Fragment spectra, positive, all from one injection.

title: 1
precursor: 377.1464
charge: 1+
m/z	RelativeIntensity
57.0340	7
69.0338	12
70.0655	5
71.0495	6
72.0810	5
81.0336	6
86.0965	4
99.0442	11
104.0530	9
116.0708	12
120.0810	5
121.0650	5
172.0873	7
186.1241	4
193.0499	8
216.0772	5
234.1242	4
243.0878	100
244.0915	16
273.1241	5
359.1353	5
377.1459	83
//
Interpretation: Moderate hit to Riboflavin, Cc1cc2nc3c(=O)[nH]c(=O)nc-3n(CC(O)C(O)C(O)CO)c2cc1C; C17H20N4O6 as [M+H]+. The formula is firmer than the structure. Class: Pteridines and derivatives. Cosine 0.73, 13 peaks. RT 2.5 min.
Annotated peaks: m/z 57.0340 C3H5O+; m/z 69.0338 C4H5O+; m/z 71.0495 C4H7O+; m/z 81.0336 C5H5O+; m/z 99.0442 C5H7O2+; m/z 172.0873 C10H10N3+; m/z 216.0772 C11H10N3O2+; m/z 243.0878 C12H11N4O2+; m/z 359.1353 C17H19N4O5+ loss of H2O; m/z 377.1459 C17H21N4O6+ precursor

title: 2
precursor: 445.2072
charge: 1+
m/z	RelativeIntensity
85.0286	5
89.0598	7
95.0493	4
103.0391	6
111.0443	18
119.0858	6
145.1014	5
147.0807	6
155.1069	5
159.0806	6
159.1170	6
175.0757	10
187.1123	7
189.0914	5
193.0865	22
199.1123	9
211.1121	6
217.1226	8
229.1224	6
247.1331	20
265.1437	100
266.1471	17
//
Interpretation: C21H32O10, [M+H]+, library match (level 2). SMILES CC(C=CC1(O)C2(C)COC1(C)CC(OC1OC(CO)C(O)C(O)C1O)C2)=CC(=O)O Stereochemistry is not determined. Compound class: Lipids and lipid-like molecules / Prenol lipids. RT 2.5 min.
Annotated peaks: m/z 85.0286 C4H5O2+; m/z 95.0493 C6H7O+; m/z 111.0443 C6H7O2+; m/z 119.0858 C9H11+; m/z 145.1014 C11H13+; m/z 147.0807 C10H11O+; m/z 159.0806 C11H11O+; m/z 159.1170 C12H15+; m/z 175.0757 C11H11O2+; m/z 187.1123 C13H15O+; m/z 189.0914 C12H13O2+; m/z 193.0865 C11H13O3+; m/z 199.1123 C14H15O+; m/z 211.1121 C15H15O+; m/z 217.1226 C14H17O2+; m/z 229.1224 C15H17O2+; m/z 247.1331 C15H19O3+; m/z 265.1437 C15H21O4+

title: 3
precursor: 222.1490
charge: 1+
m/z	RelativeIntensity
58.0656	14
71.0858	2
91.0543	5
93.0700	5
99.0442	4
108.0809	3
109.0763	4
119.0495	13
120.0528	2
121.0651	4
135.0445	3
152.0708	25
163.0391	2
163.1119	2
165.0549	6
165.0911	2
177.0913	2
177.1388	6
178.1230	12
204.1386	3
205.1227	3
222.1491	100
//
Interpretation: Composition C13H20NO2+; not identified further. RT 2.5 min.
Annotated peaks: m/z 71.0858 C5H11+; m/z 91.0543 C7H7+; m/z 93.0700 C7H9+; m/z 99.0442 C5H7O2+; m/z 119.0495 C8H7O+; m/z 121.0651 C8H9O+; m/z 135.0445 C8H7O2+ loss of C5H13N; m/z 152.0708 C8H10NO2+ loss of C5H10; m/z 163.1119 C11H15O+ loss of C2H5NO; m/z 165.0911 C10H13O2+ loss of C3H7N; m/z 177.0913 C11H13O2+ loss of C2H7N; m/z 178.1230 C11H16NO+ loss of C2H4O; m/z 204.1386 C13H18NO+ loss of H2O; m/z 205.1227 C13H17O2+ loss of NH3; m/z 222.1491 C13H20NO2+ precursor

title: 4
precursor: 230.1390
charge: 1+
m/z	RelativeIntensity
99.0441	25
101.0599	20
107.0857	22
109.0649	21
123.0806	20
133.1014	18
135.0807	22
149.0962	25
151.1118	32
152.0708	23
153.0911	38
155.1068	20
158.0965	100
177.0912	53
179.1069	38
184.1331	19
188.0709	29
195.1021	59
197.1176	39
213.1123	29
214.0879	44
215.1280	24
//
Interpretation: Composition C11H20NO4+; not identified further. RT 2.5 min.
Annotated peaks: m/z 99.0441 C5H7O2+; m/z 101.0599 C5H9O2+; m/z 107.0857 C8H11+; m/z 109.0649 C7H9O+; m/z 123.0806 C8H11O+; m/z 133.1014 C10H13+ loss of CH7NO4; m/z 135.0807 C9H11O+ loss of C2H9NO3; m/z 149.0962 C10H13O+ loss of CH7NO3; m/z 151.1118 C10H15O+ loss of CH5NO3; m/z 152.0708 C8H10NO2+ loss of C3H10O2; m/z 153.0911 C9H13O2+ loss of C2H7NO2; m/z 155.1068 C9H15O2+ loss of C2H5NO2; m/z 158.0965 C11H12N+ loss of H8O4; m/z 177.0912 C11H13O2+ loss of 2 H2O + NH3; m/z 184.1331 C10H18NO2+ loss of CH2O2; m/z 195.1021 C11H15O3+ loss of H2O + NH3; m/z 213.1123 C11H17O4+ loss of NH3

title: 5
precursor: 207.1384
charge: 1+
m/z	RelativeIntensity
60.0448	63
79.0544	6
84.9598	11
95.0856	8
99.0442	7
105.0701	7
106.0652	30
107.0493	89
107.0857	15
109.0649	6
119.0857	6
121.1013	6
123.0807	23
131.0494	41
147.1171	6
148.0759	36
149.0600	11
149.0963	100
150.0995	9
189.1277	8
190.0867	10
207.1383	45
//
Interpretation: Composition C13H19O2+; not identified further. RT 2.4 min.
Annotated peaks: m/z 79.0544 C6H7+; m/z 95.0856 C7H11+; m/z 99.0442 C5H7O2+; m/z 105.0701 C8H9+; m/z 107.0493 C7H7O+; m/z 107.0857 C8H11+; m/z 109.0649 C7H9O+ loss of C6H10O; m/z 119.0857 C9H11+ loss of C4H8O2; m/z 121.1013 C9H13+ loss of C4H6O2; m/z 123.0807 C8H11O+ loss of C5H8O; m/z 147.1171 C11H15+ loss of C2H4O2; m/z 149.0600 C9H9O2+ loss of C4H10; m/z 149.0963 C10H13O+ loss of C3H6O; m/z 189.1277 C13H17O+ loss of H2O; m/z 207.1383 C13H19O2+ precursor

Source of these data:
Organism: Homo sapiens
Acquired on: Q Exactive
Study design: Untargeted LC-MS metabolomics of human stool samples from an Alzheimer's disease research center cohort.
This injection: material: stool
Data set: U19 Stanford ADRC Samples
Keywords: metabolomics, stool samples
